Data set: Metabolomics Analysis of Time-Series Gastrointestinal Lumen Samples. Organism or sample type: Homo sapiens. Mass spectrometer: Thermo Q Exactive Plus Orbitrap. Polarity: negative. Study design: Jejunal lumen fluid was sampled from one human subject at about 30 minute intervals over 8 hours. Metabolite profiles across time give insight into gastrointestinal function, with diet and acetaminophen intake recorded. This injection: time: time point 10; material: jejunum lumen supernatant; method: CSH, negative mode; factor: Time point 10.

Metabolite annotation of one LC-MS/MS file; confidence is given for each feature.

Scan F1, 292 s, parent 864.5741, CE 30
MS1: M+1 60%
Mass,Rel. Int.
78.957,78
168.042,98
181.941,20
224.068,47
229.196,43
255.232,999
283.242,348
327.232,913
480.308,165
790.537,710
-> PC 16:0_22:6, C46H80NO8P, [M+CH3COO]-; phosphatidylcholine by its class-specific fragments.
Peak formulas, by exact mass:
  m/z 168.042 C4H11NO4P-
  m/z 224.068 C7H15NO5P-
  m/z 229.196 C17H25-
  m/z 255.232 C16H31O2-
  m/z 283.242 C21H31-
  m/z 327.232 C22H31O2-
  m/z 790.537 C45H77NO8P- loss of C3H6O2

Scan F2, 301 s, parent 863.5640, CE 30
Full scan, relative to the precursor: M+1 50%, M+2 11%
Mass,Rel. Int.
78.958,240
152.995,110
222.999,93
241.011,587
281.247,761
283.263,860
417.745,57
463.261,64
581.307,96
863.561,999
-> [M-H]- of PI 18:0_18:1, C45H85O13P (rule-based lipid annotation).
Peak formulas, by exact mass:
  m/z 152.995 C3H6O5P-
  m/z 222.999 C6H8O7P-
  m/z 241.011 C6H10O8P-
  m/z 281.247 C18H33O2-
  m/z 283.263 C18H35O2-
  m/z 581.307 C27H50O11P-
  m/z 863.561 C45H84O13P- (precursor)

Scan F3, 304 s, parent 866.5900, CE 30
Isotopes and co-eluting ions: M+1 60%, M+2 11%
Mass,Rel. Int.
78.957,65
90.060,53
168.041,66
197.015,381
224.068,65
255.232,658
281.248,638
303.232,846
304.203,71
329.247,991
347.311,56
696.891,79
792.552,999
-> Lipid: PC 38:5 (C46H82NO8P, [M+CH3COO]-).
Peak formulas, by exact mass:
  m/z 168.041 C4H11NO4P-
  m/z 224.068 C7H15NO5P-
  m/z 255.232 C16H31O2-
  m/z 281.248 C18H33O2-
  m/z 303.232 C20H31O2-
  m/z 304.203 C15H31NO3P-
  m/z 329.247 C22H33O2-
  m/z 792.552 C45H79NO8P- loss of C3H6O2

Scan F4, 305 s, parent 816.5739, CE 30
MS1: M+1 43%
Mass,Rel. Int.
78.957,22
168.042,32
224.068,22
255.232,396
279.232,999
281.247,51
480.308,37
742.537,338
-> phosphatidylcholine; PC 16:0_18:2; C42H80NO8P; [M+CH3COO]-.
Peak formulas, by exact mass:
  m/z 255.232 C16H31O2-
  m/z 279.232 C18H31O2-
  m/z 281.247 C18H33O2-
  m/z 742.537 C41H77NO8P- loss of C3H6O2

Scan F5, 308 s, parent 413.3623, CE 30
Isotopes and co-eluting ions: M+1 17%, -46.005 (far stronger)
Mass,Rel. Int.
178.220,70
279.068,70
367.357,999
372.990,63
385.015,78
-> Composition C25H49O4-; not identified further. Class: Fatty Acyls. (p = 1.00).
Peak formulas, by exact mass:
  m/z 367.357 C24H47O2- loss of CH2O2

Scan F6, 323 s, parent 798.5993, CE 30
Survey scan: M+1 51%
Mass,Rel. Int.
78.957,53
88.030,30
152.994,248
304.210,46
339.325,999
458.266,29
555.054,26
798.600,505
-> C45H85NO8P-; most likely C45H86NO8P as [M-H]-. No structure assigned. Class: Glycerophospholipids. (p = 1.00).
Possible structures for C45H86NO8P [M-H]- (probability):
  CCCCCC=CCC=CCCCCCCCC(=O)NCCOP(=O)(O)OCC(O)COC(=O)CCCCCCCCCCCCCCCCCCCCC, p=0.44
  CCCC=CCC=CCCCCCCCC(=O)NCCOP(=O)(O)OCC(O)COC(=O)CCCCCCCCCCCCCCCCCCCCCCC, p=0.06
  CCCCCC=CCC=CCCCCCCCCCCCC(=O)NCCOP(=O)(O)OCC(O)COC(=O)CCCCCCCCCCCCCCCCC, p=0.04
  CCCCC=CCC=CCCCCCCCC(=O)NCCOP(=O)(O)OCC(O)COC(=O)CCCCCCCCCCCCCCCCCCCCCC, p=0.03
  not listed, p=0.43
Peak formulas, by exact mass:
  m/z 304.210 C15H30NO5-
  m/z 339.325 C22H43O2-
  m/z 798.600 C45H85NO8P- (precursor)

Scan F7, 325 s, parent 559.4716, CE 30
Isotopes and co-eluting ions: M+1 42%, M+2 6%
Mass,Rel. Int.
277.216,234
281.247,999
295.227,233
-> Composition C36H63O4-; not identified further. Class: Fatty Acyls. (p = 1.00).
Peak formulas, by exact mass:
  m/z 277.216 C18H29O2-
  m/z 281.247 C18H33O2-
  m/z 295.227 C18H31O3-

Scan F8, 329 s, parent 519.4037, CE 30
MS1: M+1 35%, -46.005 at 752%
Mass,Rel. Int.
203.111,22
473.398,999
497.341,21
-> Composition C32H55O5-; not identified further. (p = 0.96).
Peak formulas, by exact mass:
  m/z 473.398 C31H53O3- loss of CH2O2

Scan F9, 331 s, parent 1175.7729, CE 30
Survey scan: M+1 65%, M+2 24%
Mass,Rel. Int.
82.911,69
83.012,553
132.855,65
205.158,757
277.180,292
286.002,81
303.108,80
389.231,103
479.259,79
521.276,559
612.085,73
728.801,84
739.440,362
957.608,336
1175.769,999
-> C73H108O12, [M-H]-: Antioxidant 1010 or an isomer (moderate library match). CC(C)(C)c1cc(CCC(=O)OCC(COC(=O)CCc2cc(C(C)(C)C)c(O)c(C(C)(C)C)c2)(COC(=O)CCc2cc(C(C)(C)C)c(O)c(C(C)(C)C)c2)COC(=O)CCc2cc(C(C)(C)C)c(O)c(C(C)(C)C)c2)cc(C(C)(C)C)c1O. Class: Carboxylic acids and derivatives.
Peak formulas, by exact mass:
  m/z 83.012 C4H3O2-
  m/z 205.158 C14H21O-
  m/z 277.180 C17H25O3-
  m/z 389.231 C23H33O5-
  m/z 739.440 C43H63O10-
  m/z 957.608 C58H85O11-
  m/z 1175.769 C73H107O12- (precursor)

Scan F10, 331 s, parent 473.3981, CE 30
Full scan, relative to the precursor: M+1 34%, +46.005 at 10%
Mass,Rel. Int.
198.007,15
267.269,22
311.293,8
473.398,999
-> Composition C31H53O3-; not identified further. (p = 0.98).
Possible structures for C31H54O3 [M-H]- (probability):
  octadecyl 2-[(4-hydroxyphenyl)methyl]-3,3-dimethylbutanoate, CCCCCCCCCCCCCCCCCCOC(=O)C(Cc1ccc(O)cc1)C(C)(C)C, p=0.11
  octadecyl 3-(3-butyl-4-hydroxyphenyl)propanoate, CCCCCCCCCCCCCCCCCCOC(=O)CCc1ccc(O)c(CCCC)c1, p=0.05
  octadecyl 3-(3-tert-butyl-4-hydroxyphenyl)propanoate, CCCCCCCCCCCCCCCCCCOC(=O)CCc1ccc(O)c(C(C)(C)C)c1, p=0.05
  octadecyl 3-(4-hydroxyphenyl)-4,4-dimethylpentanoate, CCCCCCCCCCCCCCCCCCOC(=O)CC(c1ccc(O)cc1)C(C)(C)C, p=0.05
  octadecyl 3-(3-butan-2-yl-4-hydroxyphenyl)propanoate, CCCCCCCCCCCCCCCCCCOC(=O)CCc1ccc(O)c(C(C)CC)c1, p=0.03
  not listed, p=0.71
Peak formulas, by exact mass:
  m/z 267.269 C18H35O-
  m/z 311.293 C20H39O2- loss of C11H14O
  m/z 473.398 C31H53O3- (precursor)

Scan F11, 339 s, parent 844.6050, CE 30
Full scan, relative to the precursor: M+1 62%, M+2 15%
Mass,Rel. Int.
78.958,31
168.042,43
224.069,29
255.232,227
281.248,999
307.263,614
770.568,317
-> Lipid: PC 18:1_18:1 (C44H84NO8P, [M+CH3COO]-). Chain lengths come from the fragments; sn-positions and double-bond positions are open.
Peak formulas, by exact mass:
  m/z 168.042 C4H11NO4P-
  m/z 255.232 C16H31O2-
  m/z 281.248 C18H33O2-
  m/z 307.263 C20H35O2-
  m/z 770.568 C43H81NO8P- loss of C3H6O2

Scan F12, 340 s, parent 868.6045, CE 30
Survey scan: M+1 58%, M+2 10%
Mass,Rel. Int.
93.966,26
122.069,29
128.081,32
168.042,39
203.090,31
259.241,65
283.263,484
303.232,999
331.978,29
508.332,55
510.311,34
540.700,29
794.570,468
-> Fragments are those of a phosphatidylcholine. Mass fits PC 18:0_20:4, C46H84NO8P, as [M+CH3COO]-.
Peak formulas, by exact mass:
  m/z 259.241 C19H31-
  m/z 283.263 C18H35O2-
  m/z 303.232 C20H31O2-
  m/z 794.570 C45H81NO8P- loss of C3H6O2

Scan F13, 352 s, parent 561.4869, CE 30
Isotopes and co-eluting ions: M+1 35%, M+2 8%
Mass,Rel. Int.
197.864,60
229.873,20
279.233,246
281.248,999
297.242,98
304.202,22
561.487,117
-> Composition C36H65O4-; not identified further. Class: Fatty Acyls. (p = 1.00).
Peak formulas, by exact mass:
  m/z 279.233 C18H31O2-
  m/z 281.248 C18H33O2-
  m/z 297.242 C18H33O3-
  m/z 561.487 C36H65O4- (precursor)

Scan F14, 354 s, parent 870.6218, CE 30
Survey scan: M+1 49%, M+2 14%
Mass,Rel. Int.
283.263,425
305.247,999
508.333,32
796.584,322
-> Head-group and chain ions give phosphatidylcholine: PC 18:0_20:3, C46H86NO8P, [M+CH3COO]-.
Peak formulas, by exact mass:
  m/z 283.263 C18H35O2-
  m/z 305.247 C20H33O2-
  m/z 796.584 C45H83NO8P- loss of C3H6O2

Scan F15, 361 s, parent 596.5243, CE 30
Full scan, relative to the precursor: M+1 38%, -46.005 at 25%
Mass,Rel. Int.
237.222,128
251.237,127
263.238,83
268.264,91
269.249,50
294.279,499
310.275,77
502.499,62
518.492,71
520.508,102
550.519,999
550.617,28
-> Composition C36H70NO5-; not identified further. Class: Sphingolipids. (p = 1.00).
Peak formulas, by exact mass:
  m/z 237.222 C16H29O-
  m/z 251.237 C17H31O-
  m/z 268.264 C17H34NO-
  m/z 294.279 C19H36NO-
  m/z 502.499 C34H64NO- loss of C2H6O4
  m/z 518.492 C34H64NO2- loss of C2H6O3
  m/z 520.508 C34H66NO2- loss of C2H4O3
  m/z 550.519 C35H68NO3- loss of CH2O2

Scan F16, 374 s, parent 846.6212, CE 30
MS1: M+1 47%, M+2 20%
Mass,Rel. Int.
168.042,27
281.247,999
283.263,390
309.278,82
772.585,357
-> Head-group and chain ions give phosphatidylcholine: PC 18:0_18:1, C44H86NO8P, [M+CH3COO]-. Double-bond positions are not determined.
Peak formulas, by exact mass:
  m/z 281.247 C18H33O2-
  m/z 283.263 C18H35O2-
  m/z 309.278 C20H37O2-
  m/z 772.585 C43H83NO8P- loss of C3H6O2

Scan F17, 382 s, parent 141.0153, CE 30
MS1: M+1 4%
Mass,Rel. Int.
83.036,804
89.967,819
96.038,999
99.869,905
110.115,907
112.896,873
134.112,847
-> Unassigned.

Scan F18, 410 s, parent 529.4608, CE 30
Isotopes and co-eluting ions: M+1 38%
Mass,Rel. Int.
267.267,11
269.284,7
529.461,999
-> Composition C35H61O3-; not identified further. Class: Fatty Acyls. (p = 0.95).
Peak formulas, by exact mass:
  m/z 267.267 C18H35O-
  m/z 269.284 C18H37O-
  m/z 529.461 C35H61O3- (precursor)
